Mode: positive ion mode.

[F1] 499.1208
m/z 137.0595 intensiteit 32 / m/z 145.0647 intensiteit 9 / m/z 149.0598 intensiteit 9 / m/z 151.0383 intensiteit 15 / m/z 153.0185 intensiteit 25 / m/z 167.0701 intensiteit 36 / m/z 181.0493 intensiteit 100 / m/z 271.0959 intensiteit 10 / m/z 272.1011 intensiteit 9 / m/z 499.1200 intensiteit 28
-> Ion C23H24NaO11+, likely [M+Na]+ of C23H24O11; structure open. Likely class: Benzene and substituted derivatives. This ion alone may not settle the call. Confidence 0.92. It comes off at 8.8 min.
Annotated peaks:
137.0595: C8H9O2+
145.0647: C10H9O+
149.0598: C9H9O2+
151.0383: C8H7O3+
153.0185: C7H5O4+
167.0701: C9H11O3+
181.0493: C9H9O4+
271.0959: C16H15O4+
499.1200: C23H24NaO11+ precursor

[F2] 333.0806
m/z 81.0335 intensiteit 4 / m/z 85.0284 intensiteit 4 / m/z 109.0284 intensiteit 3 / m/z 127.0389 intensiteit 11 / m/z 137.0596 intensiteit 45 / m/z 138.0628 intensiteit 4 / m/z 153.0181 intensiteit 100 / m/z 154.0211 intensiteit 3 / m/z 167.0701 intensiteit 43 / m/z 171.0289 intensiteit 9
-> Ion C13H17O10+, likely [M+H]+ of C13H16O10; structure open. Confidence 0.95. It comes off at 8.8 min.
Annotated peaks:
81.0335: C5H5O+
85.0284: C4H5O2+
127.0389: C6H7O3+
137.0596: C8H9O2+ (loss of C5H8O8)
153.0181: C7H5O4+ (loss of C6H12O6)
167.0701: C9H11O3+ (loss of C4H6O7)
171.0289: C7H7O5+ (loss of C6H10O5)

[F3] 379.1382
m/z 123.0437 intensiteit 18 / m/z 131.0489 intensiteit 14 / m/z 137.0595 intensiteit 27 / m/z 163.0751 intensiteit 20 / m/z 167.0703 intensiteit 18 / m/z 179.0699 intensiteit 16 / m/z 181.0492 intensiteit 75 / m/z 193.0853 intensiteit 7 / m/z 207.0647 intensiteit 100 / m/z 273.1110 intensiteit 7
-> The ion is C19H23O8+. Confidence 1.00. It comes off at 8.8 min.
Annotated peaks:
123.0437: C7H7O2+
131.0489: C9H7O+
137.0595: C8H9O2+
163.0751: C10H11O2+
167.0703: C9H11O3+
179.0699: C10H11O3+
181.0492: C9H9O4+ (loss of C10H14O4)
193.0853: C11H13O3+ (loss of C8H10O5)
207.0647: C11H11O4+ (loss of C8H12O4)
273.1110: C16H17O4+ (loss of C3H6O4)

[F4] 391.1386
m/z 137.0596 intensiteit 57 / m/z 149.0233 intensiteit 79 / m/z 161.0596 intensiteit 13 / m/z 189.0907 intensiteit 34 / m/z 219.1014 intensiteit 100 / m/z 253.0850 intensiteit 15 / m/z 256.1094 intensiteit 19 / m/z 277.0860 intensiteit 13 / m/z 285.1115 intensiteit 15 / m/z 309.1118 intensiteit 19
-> Ion C20H23O8+, likely [M+H]+ of C20H22O8; structure open. Confidence 0.82. It comes off at 8.9 min.
Annotated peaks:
137.0596: C8H9O2+
149.0233: C8H5O3+
161.0596: C10H9O2+
189.0907: C12H13O2+
219.1014: C13H15O3+ (loss of C7H8O5)
253.0850: C16H13O3+ (loss of C4H10O5)
256.1094: C16H16O3+•
277.0860: C18H13O3+ (loss of C2H10O5)
285.1115: C17H17O4+ (loss of C3H6O4)
309.1118: C19H17O4+ (loss of CH6O4)

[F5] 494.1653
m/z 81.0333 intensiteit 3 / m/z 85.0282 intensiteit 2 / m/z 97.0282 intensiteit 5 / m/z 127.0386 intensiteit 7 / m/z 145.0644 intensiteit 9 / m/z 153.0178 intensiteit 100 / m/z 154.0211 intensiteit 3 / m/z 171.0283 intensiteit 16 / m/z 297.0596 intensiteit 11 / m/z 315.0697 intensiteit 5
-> Level 3: related to the [M+NH4]+ ion of 5,8-dihydroxy-4-oxo-1,2,3,4-tetrahydro-1-naphthalenyl 6-o-(3,4,5-trihydroxybenzoyl)-beta-d-glucopyranoside, O=C(OCC1OC(OC2CCC(=O)c3c(O)ccc(O)c32)C(O)C(O)C1O)c1cc(O)c(O)c(O)c1, with -O2 (-31.9898 Da). Formula C23H24O11, [M+NH4]+. Suggests two oxygens fewer. It comes off at 8.9 min.
Annotated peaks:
81.0333: C5H5O+
85.0282: C4H5O2+
97.0282: C5H5O2+
127.0386: C6H7O3+
145.0644: C10H9O+
153.0178: C7H5O4+
171.0283: C7H7O5+
297.0596: C13H13O8+ (loss of C10H15NO3)
315.0697: C13H15O9+ (loss of C10H13NO2)

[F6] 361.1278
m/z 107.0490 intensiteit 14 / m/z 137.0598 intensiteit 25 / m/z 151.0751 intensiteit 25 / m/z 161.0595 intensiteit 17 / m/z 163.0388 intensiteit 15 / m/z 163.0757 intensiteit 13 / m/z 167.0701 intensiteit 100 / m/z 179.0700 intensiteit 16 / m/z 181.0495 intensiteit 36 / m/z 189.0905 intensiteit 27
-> The ion is C19H21O7+. Confidence 0.99. It comes off at 8.9 min.
Annotated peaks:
107.0490: C7H7O+
137.0598: C8H9O2+
151.0751: C9H11O2+
161.0595: C10H9O2+
163.0388: C9H7O3+ (loss of C10H14O4)
163.0757: C10H11O2+ (loss of C9H10O5)
167.0701: C9H11O3+ (loss of C10H10O4)
179.0700: C10H11O3+ (loss of C9H10O4)
181.0495: C9H9O4+ (loss of C10H12O3)
189.0905: C12H13O2+ (loss of C7H8O5)

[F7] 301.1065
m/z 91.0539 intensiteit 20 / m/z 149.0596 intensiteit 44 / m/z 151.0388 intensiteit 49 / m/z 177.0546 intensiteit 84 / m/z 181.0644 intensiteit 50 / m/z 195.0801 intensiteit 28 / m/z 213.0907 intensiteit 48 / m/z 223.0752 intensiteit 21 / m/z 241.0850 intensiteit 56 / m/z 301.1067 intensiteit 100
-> The ion is C17H17O5+. Confidence 1.00. It comes off at 8.9 min.
Annotated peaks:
91.0539: C7H7+
149.0596: C9H9O2+ (loss of C8H8O3)
151.0388: C8H7O3+ (loss of C9H10O2)
177.0546: C10H9O3+ (loss of C7H8O2)
181.0644: C13H9O+ (loss of C4H8O4)
195.0801: C14H11O+ (loss of C3H6O4)
213.0907: C14H13O2+ (loss of C3H4O3)
223.0752: C15H11O2+ (loss of C2H6O3)
241.0850: C15H13O3+ (loss of C2H4O2)
301.1067: C17H17O5+ precursor

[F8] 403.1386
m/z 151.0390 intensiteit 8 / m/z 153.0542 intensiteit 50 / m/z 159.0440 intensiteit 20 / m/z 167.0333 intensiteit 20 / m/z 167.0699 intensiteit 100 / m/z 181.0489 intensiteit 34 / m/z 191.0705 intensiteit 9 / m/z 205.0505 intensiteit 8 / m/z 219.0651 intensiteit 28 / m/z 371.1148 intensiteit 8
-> The ion is C21H23O8+. Confidence 0.98. It comes off at 8.9 min.
Annotated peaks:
151.0390: C8H7O3+
153.0542: C8H9O3+
159.0440: C10H7O2+
167.0333: C8H7O4+
167.0699: C9H11O3+
181.0489: C9H9O4+
191.0705: C11H11O3+
219.0651: C12H11O4+ (loss of C9H12O4)

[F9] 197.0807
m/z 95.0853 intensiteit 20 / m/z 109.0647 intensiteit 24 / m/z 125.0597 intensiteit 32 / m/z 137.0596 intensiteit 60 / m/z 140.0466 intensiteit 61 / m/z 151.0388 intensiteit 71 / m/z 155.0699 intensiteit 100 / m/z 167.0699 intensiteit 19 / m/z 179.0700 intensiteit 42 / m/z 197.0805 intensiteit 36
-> The ion is C10H13O4+. Confidence 1.00. It comes off at 8.9 min.
Annotated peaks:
95.0853: C7H11+ (loss of C3H2O4)
109.0647: C7H9O+ (loss of C3H4O3)
125.0597: C7H9O2+ (loss of C3H4O2)
137.0596: C8H9O2+ (loss of C2H4O2)
140.0466: C7H8O3+•
151.0388: C8H7O3+ (loss of C2H6O)
155.0699: C8H11O3+ (loss of C2H2O)
167.0699: C9H11O3+ (loss of CH2O)
179.0700: C10H11O3+ (loss of H2O)
197.0805: C10H13O4+ precursor

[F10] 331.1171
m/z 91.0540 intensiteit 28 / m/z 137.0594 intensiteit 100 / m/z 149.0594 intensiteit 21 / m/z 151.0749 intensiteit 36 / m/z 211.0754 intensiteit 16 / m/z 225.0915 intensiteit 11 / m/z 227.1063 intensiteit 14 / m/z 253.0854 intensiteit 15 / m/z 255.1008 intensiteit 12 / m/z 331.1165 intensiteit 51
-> Ion formula probably C18H19O6+. Confidence 0.81. It comes off at 9.0 min.
Annotated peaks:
91.0540: C7H7+
137.0594: C8H9O2+ (loss of C10H10O4)
149.0594: C9H9O2+ (loss of C9H10O4)
151.0749: C9H11O2+ (loss of C9H8O4)
211.0754: C14H11O2+ (loss of C4H8O4)
225.0915: C15H13O2+ (loss of C3H6O4)
227.1063: C15H15O2+ (loss of C3H4O4)
253.0854: C16H13O3+ (loss of C2H6O3)
255.1008: C16H15O3+ (loss of C2H4O3)
331.1165: C18H19O6+ precursor

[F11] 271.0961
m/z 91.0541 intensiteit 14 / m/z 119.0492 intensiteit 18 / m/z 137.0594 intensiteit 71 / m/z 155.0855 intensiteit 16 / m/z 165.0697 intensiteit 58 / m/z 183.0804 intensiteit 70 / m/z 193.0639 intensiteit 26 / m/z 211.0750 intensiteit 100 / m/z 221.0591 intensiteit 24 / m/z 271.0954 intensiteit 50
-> The ion is C16H15O4+. Likely class: Stilbenes. Confidence 1.00. It comes off at 9.0 min.
Annotated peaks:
91.0541: C7H7+ (loss of C9H8O4)
119.0492: C8H7O+ (loss of C8H8O3)
137.0594: C8H9O2+ (loss of C8H6O2)
155.0855: C12H11+ (loss of C4H4O4)
165.0697: C13H9+ (loss of C3H6O4)
183.0804: C13H11O+ (loss of C3H4O3)
193.0639: C14H9O+ (loss of C2H6O3)
211.0750: C14H11O2+ (loss of C2H4O2)
221.0591: C15H9O2+ (loss of CH6O2)
271.0954: C16H15O4+ precursor

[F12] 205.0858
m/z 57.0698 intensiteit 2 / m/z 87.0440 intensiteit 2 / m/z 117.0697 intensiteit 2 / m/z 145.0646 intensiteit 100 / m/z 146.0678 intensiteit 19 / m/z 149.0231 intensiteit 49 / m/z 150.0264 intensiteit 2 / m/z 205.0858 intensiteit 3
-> The ion is C12H13O3+. Confidence 1.00. It comes off at 9.0 min.
Annotated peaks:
145.0646: C10H9O+ (loss of C2H4O2)
149.0231: C8H5O3+ (loss of C4H8)
205.0858: C12H13O3+ precursor

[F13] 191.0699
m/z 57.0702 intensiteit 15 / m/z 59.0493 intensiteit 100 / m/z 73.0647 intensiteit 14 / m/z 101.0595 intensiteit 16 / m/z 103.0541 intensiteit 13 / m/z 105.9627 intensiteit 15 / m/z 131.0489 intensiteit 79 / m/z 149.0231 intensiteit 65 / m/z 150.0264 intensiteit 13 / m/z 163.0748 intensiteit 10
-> The ion is C11H11O3+. Confidence 0.97. It comes off at 9.0 min.
Annotated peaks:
59.0493: C3H7O+ (loss of C8H4O2)
103.0541: C8H7+ (loss of C3H4O3)
131.0489: C9H7O+ (loss of C2H4O2)
149.0231: C8H5O3+ (loss of C3H6)
163.0748: C10H11O2+ (loss of CO)

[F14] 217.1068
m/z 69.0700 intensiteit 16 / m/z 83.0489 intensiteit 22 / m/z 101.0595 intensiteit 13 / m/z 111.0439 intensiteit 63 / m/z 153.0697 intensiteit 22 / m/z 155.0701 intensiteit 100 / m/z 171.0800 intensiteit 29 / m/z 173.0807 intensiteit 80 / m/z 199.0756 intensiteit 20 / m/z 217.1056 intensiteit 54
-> The ion is C10H17O5+. Confidence 0.99. It comes off at 9.1 min.
Annotated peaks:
69.0700: C5H9+ (loss of C5H8O5)
83.0489: C5H7O+ (loss of C5H10O4)
101.0595: C5H9O2+ (loss of C5H8O3)
111.0439: C6H7O2+ (loss of C4H10O3)
155.0701: C8H11O3+ (loss of C2H6O2)
173.0807: C8H13O4+ (loss of C2H4O)
217.1056: C10H17O5+ precursor
Candidates, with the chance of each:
Lactone G (AA-DEG), O=C1CCCCC(=O)OCCOCCO1 as [M+H]+: 0.30
bis(2-hydroxyethyl) hexanedioate, O=C(CCCCC(=O)OCCO)OCCO as [M+H-H2O]+: 0.10
6-[2-(2-hydroxyethoxy)ethoxy]-6-oxohexanoic acid, O=C(O)CCCCC(=O)OCCOCCO as [M+H-H2O]+: 0.09
none of these: 0.51

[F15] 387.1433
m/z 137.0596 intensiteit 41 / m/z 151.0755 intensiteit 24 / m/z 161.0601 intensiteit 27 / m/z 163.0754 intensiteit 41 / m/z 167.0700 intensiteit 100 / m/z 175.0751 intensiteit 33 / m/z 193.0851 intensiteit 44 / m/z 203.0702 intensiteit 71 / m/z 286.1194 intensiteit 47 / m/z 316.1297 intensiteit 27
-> Ion formula probably C21H23O7+. Confidence 0.79. It comes off at 9.1 min.
Annotated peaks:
137.0596: C8H9O2+
151.0755: C9H11O2+
161.0601: C10H9O2+
163.0754: C10H11O2+
167.0700: C9H11O3+
175.0751: C11H11O2+
193.0851: C11H13O3+ (loss of C10H10O4)
203.0702: C12H11O3+ (loss of C9H12O4)
286.1194: C17H18O4+•
316.1297: C18H20O5+•

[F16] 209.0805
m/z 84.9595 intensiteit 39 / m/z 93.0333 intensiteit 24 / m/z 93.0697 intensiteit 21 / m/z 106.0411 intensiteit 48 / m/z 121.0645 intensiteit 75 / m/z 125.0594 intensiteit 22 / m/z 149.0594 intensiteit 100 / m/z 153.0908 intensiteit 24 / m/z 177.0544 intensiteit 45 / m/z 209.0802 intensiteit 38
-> The ion is C11H13O4+. Confidence 1.00. It comes off at 9.1 min.
Annotated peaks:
93.0333: C6H5O+ (loss of C5H8O3)
93.0697: C7H9+ (loss of C4H4O4)
106.0411: C7H6O+•
121.0645: C8H9O+ (loss of C3H4O3)
125.0594: C7H9O2+ (loss of C4H4O2)
149.0594: C9H9O2+ (loss of C2H4O2)
153.0908: C9H13O2+ (loss of C2O2)
177.0544: C10H9O3+ (loss of CH4O)
209.0802: C11H13O4+ precursor

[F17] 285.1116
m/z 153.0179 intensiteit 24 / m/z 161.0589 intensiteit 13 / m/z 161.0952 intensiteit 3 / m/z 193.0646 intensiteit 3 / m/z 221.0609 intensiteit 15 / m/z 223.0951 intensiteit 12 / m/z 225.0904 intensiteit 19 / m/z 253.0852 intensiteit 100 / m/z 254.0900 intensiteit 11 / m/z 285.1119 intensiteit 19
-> The ion is C17H17O4+. Confidence 1.00. It comes off at 9.1 min.
Annotated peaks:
153.0179: C7H5O4+ (loss of C10H12)
161.0589: C10H9O2+ (loss of C7H8O2)
225.0904: C15H13O2+ (loss of C2H4O2)
253.0852: C16H13O3+ (loss of CH4O)
285.1119: C17H17O4+ precursor
Candidates, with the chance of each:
guaiacyl chalcone, COc1cc(C=CC(O)c2ccc(O)c(OC)c2)ccc1O as [M+H-H2O]+: 0.07
COC(=O)C(=Cc1ccc(O)c(OC)c1)c1ccccc1 as [M+H]+ (in silico): 0.04
none of these: 0.89

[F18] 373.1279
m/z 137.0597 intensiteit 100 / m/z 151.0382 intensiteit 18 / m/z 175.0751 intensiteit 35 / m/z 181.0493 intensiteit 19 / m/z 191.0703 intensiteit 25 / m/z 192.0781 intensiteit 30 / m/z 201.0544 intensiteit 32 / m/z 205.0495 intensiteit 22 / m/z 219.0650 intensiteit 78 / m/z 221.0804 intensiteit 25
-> The ion is C20H21O7+. Confidence 0.99. It comes off at 9.1 min.
Annotated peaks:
137.0597: C8H9O2+
151.0382: C8H7O3+
175.0751: C11H11O2+ (loss of C9H10O5)
181.0493: C9H9O4+ (loss of C11H12O3)
191.0703: C11H11O3+ (loss of C9H10O4)
192.0781: C11H12O3+•
201.0544: C12H9O3+ (loss of C8H12O4)
205.0495: C11H9O4+ (loss of C9H12O3)
219.0650: C12H11O4+ (loss of C8H10O3)
221.0804: C12H13O4+ (loss of C8H8O3)

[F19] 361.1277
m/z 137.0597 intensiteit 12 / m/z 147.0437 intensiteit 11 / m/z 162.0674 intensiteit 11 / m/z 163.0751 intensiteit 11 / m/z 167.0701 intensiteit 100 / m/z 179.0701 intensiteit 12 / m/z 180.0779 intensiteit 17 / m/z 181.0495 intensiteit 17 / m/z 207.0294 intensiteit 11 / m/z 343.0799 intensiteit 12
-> The ion is C19H21O7+. Confidence 1.00. It comes off at 9.1 min.
Annotated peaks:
137.0597: C8H9O2+
147.0437: C9H7O2+
162.0674: C10H10O2+•
163.0751: C10H11O2+ (loss of C9H10O5)
167.0701: C9H11O3+ (loss of C10H10O4)
179.0701: C10H11O3+ (loss of C9H10O4)
180.0779: C10H12O3+•
181.0495: C9H9O4+ (loss of C10H12O3)
207.0294: C10H7O5+ (loss of C9H14O2)

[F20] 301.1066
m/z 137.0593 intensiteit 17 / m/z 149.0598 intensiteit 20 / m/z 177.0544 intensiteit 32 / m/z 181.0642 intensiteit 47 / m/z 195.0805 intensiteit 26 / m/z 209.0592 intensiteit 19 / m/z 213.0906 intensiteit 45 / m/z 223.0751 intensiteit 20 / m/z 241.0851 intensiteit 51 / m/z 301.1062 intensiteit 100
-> Ion C17H17O5+, likely [M+H]+ of C17H16O5; structure open. Confidence 0.86. It comes off at 9.1 min.
Annotated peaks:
137.0593: C8H9O2+ (loss of C9H8O3)
149.0598: C9H9O2+ (loss of C8H8O3)
177.0544: C10H9O3+ (loss of C7H8O2)
181.0642: C13H9O+ (loss of C4H8O4)
195.0805: C14H11O+ (loss of C3H6O4)
209.0592: C14H9O2+ (loss of C3H8O3)
213.0906: C14H13O2+ (loss of C3H4O3)
223.0751: C15H11O2+ (loss of C2H6O3)
241.0851: C15H13O3+ (loss of C2H4O2)
301.1062: C17H17O5+ precursor
Candidates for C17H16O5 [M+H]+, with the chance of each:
2,3-bis(4-hydroxy-3-methoxyphenyl)prop-2-enal, COc1cc(C=C(C=O)c2ccc(O)c(OC)c2)ccc1O: 0.10
none of these: 0.90

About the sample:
Organisms in the study include: Aspergillaceae sp., Meruliaceae sp.
Instrument: Q Exactive Plus
Preparation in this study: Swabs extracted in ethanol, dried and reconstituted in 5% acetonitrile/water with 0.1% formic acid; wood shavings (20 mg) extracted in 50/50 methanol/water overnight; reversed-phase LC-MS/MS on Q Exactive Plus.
Extract: 50/50 methanol/water
Material: unwetted wood shavings
Title: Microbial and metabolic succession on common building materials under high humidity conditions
Tags: metabolomics, built environment, wood
MassIVE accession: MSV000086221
